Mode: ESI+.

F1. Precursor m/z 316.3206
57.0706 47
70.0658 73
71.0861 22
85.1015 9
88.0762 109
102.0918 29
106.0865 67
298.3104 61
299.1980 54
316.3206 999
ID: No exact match. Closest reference: Lauryldiethanolamine, CCCCCCCCCCCCN(CCO)CCO ([M+H]+ 274.2741), shifted by +42.0470 (+C3H6). (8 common, 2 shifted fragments) Ion C19H42NO2+, neutral C19H41NO2. Suggests C3H6 more (longer chain). The scaffold is a hypothesis. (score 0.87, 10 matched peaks). Retention 454 s. Energy setting: 40.
Peaks:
- 316.3206: C19H42NO2+ (precursor)
- 298.3104: C19H40NO+ (H2O lost)
- 106.0865: C4H12NO2+
- 102.0918: C5H12NO+
- 88.0762: C4H10NO+
- 85.1015: C6H13+
- 71.0861: C5H11+
- 70.0658: C4H8N+
- 57.0706: C4H9+

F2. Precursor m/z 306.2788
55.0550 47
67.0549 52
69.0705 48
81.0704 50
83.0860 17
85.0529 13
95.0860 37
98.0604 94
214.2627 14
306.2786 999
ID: Ion formula C20H36NO+; adduct and structure open. May be an in-source fragment. Retention 466 s. Energy setting: 40.
Peaks:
- 306.2786: C20H36NO+ (precursor)
- 98.0604: C5H8NO+
- 95.0860: C7H11+
- 83.0860: C6H11+
- 81.0704: C6H9+
- 69.0705: C5H9+
- 67.0549: C5H7+
- 55.0550: C4H7+

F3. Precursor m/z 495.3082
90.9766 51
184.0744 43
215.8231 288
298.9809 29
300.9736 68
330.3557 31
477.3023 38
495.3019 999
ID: Unknown. Retention 466 s. Energy setting: 40.

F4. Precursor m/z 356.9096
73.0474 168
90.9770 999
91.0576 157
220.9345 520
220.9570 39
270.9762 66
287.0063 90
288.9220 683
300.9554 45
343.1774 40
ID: Not annotated. Retention 463 s. Energy setting: 40.

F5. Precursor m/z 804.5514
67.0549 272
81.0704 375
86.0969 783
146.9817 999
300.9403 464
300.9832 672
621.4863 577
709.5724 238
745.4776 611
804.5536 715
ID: Likely formula C44H80NO8P ([M+Na]+, ion C44H80NNaO8P+). Class: Glycerophospholipids. Retention 462 s. Energy setting: 40.
Peaks:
- 804.5536: C44H80NNaO8P+ (precursor)
- 745.4776: C41H71NaO8P+ (C3H9N lost)
- 146.9817: C2H5NaO4P+
- 86.0969: C5H12N+
- 81.0704: C6H9+
- 67.0549: C5H7+

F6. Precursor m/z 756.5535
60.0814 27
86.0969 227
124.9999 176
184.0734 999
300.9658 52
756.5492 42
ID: PC 34:3, C42H78NO8P, [M+H]+; phosphatidylcholine by its class-specific fragments. Retention 462 s. Energy setting: 40.
Peaks:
- 756.5492: C42H79NO8P+ (precursor)
- 184.0734: C5H15NO4P+
- 124.9999: C2H6O4P+
- 86.0969: C5H12N+

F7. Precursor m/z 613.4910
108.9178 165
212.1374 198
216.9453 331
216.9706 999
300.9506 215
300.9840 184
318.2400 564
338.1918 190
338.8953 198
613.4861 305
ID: Unknown. Retention 465 s. Energy setting: 40.

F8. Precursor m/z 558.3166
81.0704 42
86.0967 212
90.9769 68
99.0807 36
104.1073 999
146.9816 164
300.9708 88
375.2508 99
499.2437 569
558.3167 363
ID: Likely formula C26H50NO8P ([M+Na]+, ion C26H50NNaO8P+). Class: Glycerophospholipids. Retention 457 s. Energy setting: 40.
Peaks:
- 558.3167: C26H50NNaO8P+ (precursor)
- 499.2437: C23H41NaO8P+ (C3H9N lost)
- 375.2508: C21H36NaO4+ (C5H14NO4P lost)
- 146.9816: C2H5NaO4P+
- 104.1073: C5H14NO+
- 86.0967: C5H12N+
- 81.0704: C6H9+

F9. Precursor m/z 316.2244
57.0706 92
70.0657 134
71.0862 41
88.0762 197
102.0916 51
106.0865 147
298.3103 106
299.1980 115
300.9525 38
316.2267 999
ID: Ion formula C18H31NNaO2+; adduct and structure open. Another ion of the same compound would help confirm this. Retention 459 s. Energy setting: 40.
Peaks:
- 316.2267: C18H31NNaO2+ (precursor)
- 299.1980: C18H28NaO2+ (NH3 lost)
- 106.0865: C4H12NO2+
- 102.0916: C5H12NO+
- 88.0762: C4H10NO+
- 71.0862: C5H11+
- 70.0657: C4H8N+
- 57.0706: C4H9+

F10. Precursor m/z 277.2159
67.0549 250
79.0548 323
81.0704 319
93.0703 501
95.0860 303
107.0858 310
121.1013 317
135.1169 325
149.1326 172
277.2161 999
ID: Ion formula C18H29O2+; adduct and structure open. Class: Fatty Acyls. Retention 459 s. Energy setting: 40.
Peaks:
- 277.2161: C18H29O2+ (precursor)
- 149.1326: C11H17+ (C7H12O2 lost)
- 135.1169: C10H15+ (C8H14O2 lost)
- 121.1013: C9H13+ (C9H16O2 lost)
- 107.0858: C8H11+ (C10H18O2 lost)
- 95.0860: C7H11+ (C11H18O2 lost)
- 93.0703: C7H9+ (C11H20O2 lost)
- 81.0704: C6H9+ (C12H20O2 lost)
- 79.0548: C6H7+ (C12H22O2 lost)
- 67.0549: C5H7+

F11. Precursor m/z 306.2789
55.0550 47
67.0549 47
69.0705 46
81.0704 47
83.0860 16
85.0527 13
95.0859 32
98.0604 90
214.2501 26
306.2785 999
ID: Ion formula C20H36NO+; adduct and structure open. May be an in-source fragment. Retention 455 s. Energy setting: 40.
Peaks:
- 306.2785: C20H36NO+ (precursor)
- 98.0604: C5H8NO+
- 95.0859: C7H11+
- 83.0860: C6H11+
- 81.0704: C6H9+
- 69.0705: C5H9+
- 67.0549: C5H7+
- 55.0550: C4H7+

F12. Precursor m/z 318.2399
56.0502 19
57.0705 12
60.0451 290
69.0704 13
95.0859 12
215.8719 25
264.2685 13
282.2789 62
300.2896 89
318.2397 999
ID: Ion formula C18H33NNaO2+; adduct and structure open. Another ion of the same compound would help confirm this. Retention 458 s. Energy setting: 40.
Peaks:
- 318.2397: C18H33NNaO2+ (precursor)
- 95.0859: C7H11+
- 69.0704: C5H9+
- 60.0451: C2H6NO+
- 57.0705: C4H9+
- 56.0502: C3H6N+

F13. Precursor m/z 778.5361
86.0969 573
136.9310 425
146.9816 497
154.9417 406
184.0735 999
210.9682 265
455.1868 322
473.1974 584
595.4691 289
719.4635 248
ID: Ion formula C42H78NNaO8P+; adduct and structure open. Class: Glycerophospholipids. Another ion of the same compound would help confirm this. Retention 453 s. Energy setting: 40.
Peaks:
- 719.4635: C39H69NaO8P+ (C3H9N lost)
- 146.9816: C2H5NaO4P+
- 86.0969: C5H12N+

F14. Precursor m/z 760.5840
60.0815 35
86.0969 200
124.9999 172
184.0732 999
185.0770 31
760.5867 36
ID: phosphatidylcholine; PC 34:1; C42H82NO8P; [M+H]+. Only the total of carbons and double bonds is known. Retention 453 s. Energy setting: 40.
Peaks:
- 760.5867: C42H83NO8P+ (precursor)
- 184.0732: C5H15NO4P+
- 124.9999: C2H6O4P+
- 86.0969: C5H12N+

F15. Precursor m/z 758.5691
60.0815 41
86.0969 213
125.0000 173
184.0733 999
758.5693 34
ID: Level 3: PC 34:2 | C42H80NO8P | [M+H]+. Retention 463 s. Energy setting: 40.
Peaks:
- 758.5693: C42H81NO8P+ (precursor)
- 184.0733: C5H15NO4P+
- 125.0000: C2H6O4P+
- 86.0969: C5H12N+
- 60.0815: C3H10N+

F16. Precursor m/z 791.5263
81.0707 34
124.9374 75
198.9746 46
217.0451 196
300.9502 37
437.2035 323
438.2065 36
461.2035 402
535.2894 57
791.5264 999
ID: Unknown. Retention 465 s. Energy setting: 40.

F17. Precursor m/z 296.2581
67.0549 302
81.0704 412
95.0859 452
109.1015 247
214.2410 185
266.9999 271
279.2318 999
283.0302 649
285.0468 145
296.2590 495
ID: Ion formula C18H34NO2+; adduct and structure open. Retention 453 s. Energy setting: 40.
Peaks:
- 296.2590: C18H34NO2+ (precursor)
- 279.2318: C18H31O2+ (NH3 lost)
- 109.1015: C8H13+ (C10H21NO2 lost)
- 95.0859: C7H11+
- 81.0704: C6H9+
- 67.0549: C5H7+

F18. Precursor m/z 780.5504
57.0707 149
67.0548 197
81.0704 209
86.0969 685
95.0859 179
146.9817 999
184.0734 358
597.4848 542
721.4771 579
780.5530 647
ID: Ion formula C42H80NNaO8P+; adduct and structure open. Class: Glycerophospholipids. Retention 457 s. Energy setting: 40.
Peaks:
- 780.5530: C42H80NNaO8P+ (precursor)
- 721.4771: C39H71NaO8P+ (C3H9N lost)
- 146.9817: C2H5NaO4P+
- 95.0859: C7H11+
- 86.0969: C5H12N+
- 81.0704: C6H9+
- 67.0548: C5H7+
- 57.0707: C4H9+

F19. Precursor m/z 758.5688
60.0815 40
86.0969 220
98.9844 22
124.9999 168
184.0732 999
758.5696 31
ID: phosphatidylcholine; PC 34:2; C42H80NO8P; [M+H]+. Retention 453 s. Energy setting: 40.
Peaks:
- 758.5696: C42H81NO8P+ (precursor)
- 184.0732: C5H15NO4P+
- 124.9999: C2H6O4P+
- 86.0969: C5H12N+

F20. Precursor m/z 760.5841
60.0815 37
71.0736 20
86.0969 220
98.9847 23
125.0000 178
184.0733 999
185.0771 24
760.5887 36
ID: Level 3: PC 34:1 | C42H82NO8P | [M+H]+. Retention 463 s. Energy setting: 40.
Peaks:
- 760.5887: C42H83NO8P+ (precursor)
- 184.0733: C5H15NO4P+
- 125.0000: C2H6O4P+
- 86.0969: C5H12N+

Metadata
Organism: Triticum aestivum
Mass spectrometer: Thermo Q Exactive HF-X Orbitrap
This injection: extract: 80% methanol; strain: Zhengmai 7698; method: positive polarity, C18; material: grain; chromatography: Reversed phase; Thermo Hypersil GOLD C18 (100 x 2.1mm, 1.9um); cultivar: ZM7698
Study: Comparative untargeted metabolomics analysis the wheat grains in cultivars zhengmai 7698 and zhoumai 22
